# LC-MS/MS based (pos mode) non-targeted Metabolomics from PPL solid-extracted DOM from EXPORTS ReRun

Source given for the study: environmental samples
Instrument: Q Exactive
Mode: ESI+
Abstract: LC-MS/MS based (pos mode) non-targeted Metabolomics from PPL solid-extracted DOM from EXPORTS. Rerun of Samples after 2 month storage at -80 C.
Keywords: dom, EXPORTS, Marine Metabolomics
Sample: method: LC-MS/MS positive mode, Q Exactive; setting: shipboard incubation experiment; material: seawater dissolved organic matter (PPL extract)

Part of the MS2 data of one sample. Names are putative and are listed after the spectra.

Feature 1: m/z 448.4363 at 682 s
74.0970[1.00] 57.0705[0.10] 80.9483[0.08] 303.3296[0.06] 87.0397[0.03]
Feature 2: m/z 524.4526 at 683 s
89.0602[1.00] 74.0971[0.60] 217.7823[0.48] 133.0861[0.38] 57.0705[0.37] [C4H9+] 85.1017[0.27] [C6H13+] 71.0862[0.20] [C5H11+] 357.1479[0.15] 80.9483[0.11] 177.1120[0.09] 303.3143[0.09] 407.9476[0.07] 69.0701[0.07] [C5H9+] 219.2373[0.07] 486.3142[0.07] 325.9663[0.07] 97.1013[0.07] [C7H13+] 54.0313[0.06]
Feature 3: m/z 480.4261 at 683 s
89.0602[1.00] 74.0971[0.95] 133.0861[0.34] 57.0705[0.33] [C4H9+] 71.0860[0.22] [C5H11+] 85.1016[0.22] [C6H13+] 80.9484[0.14] 239.1492[0.07] [C10H23O6+] 119.1136[0.06] 143.0773[0.06] 107.8569[0.06] 154.0571[0.05]
Feature 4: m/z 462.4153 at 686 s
89.0602[1.00] 133.0860[0.41] 74.0970[0.27] 69.0705[0.24] [C5H9+] 97.1016[0.21] [C7H13+] 83.0861[0.18] [C6H11+] 195.1233[0.16] [C8H19O5+] 57.0706[0.15] [C4H9+] 111.1171[0.13] [C8H15+] 55.0550[0.11] [C4H7+] 95.0858[0.08] [C7H11+] 177.1119[0.07] 151.0968[0.07] [C6H15O4+] 107.0708[0.06] [C4H11O3+] 360.3103[0.06] 71.0863[0.06] [C5H11+] 184.1617[0.05]
Feature 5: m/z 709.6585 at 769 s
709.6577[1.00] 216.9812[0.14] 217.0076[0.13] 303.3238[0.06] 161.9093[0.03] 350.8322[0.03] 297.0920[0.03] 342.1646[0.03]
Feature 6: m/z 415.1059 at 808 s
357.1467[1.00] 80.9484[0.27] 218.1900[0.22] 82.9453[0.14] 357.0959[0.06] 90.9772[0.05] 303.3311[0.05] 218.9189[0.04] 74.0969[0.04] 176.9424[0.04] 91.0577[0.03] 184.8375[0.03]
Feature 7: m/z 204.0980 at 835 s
204.0980[1.00] [C7H14N3O4+ precursor] 73.0291[0.73] [C3H5O2+ (loss of C4H9N3O2)] 90.0555[0.39] [C3H8NO2+ (loss of C4H6N2O2)] 72.0451[0.38] [C3H6NO+ (loss of C4H8N2O3)] 132.0770[0.25] [C4H10N3O2+ (loss of C3H4O2)] 158.0926[0.08] [C6H12N3O2+ (loss of CH2O2)] 86.0718[0.04] [C3H8N3+ (loss of C4H6O4)] 112.0872[0.04] [C5H10N3+ (loss of C2H4O4)] 62.0608[0.02] 115.0505[0.02] 87.0558[0.02]
Feature 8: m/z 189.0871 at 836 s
73.0291[1.00] [C3H5O2+ (loss of C4H8N2O2)] 189.0871[0.75] [C7H13N2O4+ precursor] 117.0661[0.47] [C4H9N2O2+ (loss of C3H4O2)] 143.0817[0.30] [C6H11N2O2+ (loss of CH2O2)] 72.0450[0.27] [C3H6NO+ (loss of C4H7NO3)] 90.0557[0.24] [C3H8NO2+ (loss of C4H5NO2)] 71.0611[0.16] [C3H7N2+ (loss of C4H6O4)] 97.0762[0.04] [C5H9N2+ (loss of C2H4O4)] 148.0876[0.04] 121.9725[0.03] 120.9653[0.03] 57.9968[0.03] 185.1590[0.03]

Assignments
1 (448.4363): Not annotated.
2 (524.4526): The ion is C28H62NO7+. Likely class: Organooxygen compounds. (p = 0.99)
3 (480.4261): The ion is C26H58NO6+. Likely class: Organooxygen compounds.
4 (462.4153): The ion is C26H56NO5+. Likely class: Organooxygen compounds. (p = 0.95)
5 (709.6585): No confident match or formula.
6 (415.1059): Unassigned.
7 (204.0980): Best ion formula, uncertain: C7H14N3O4+.
8 (189.0871): The ion is C7H13N2O4+. Likely class: Carboxylic acids and derivatives. (p = 0.98)
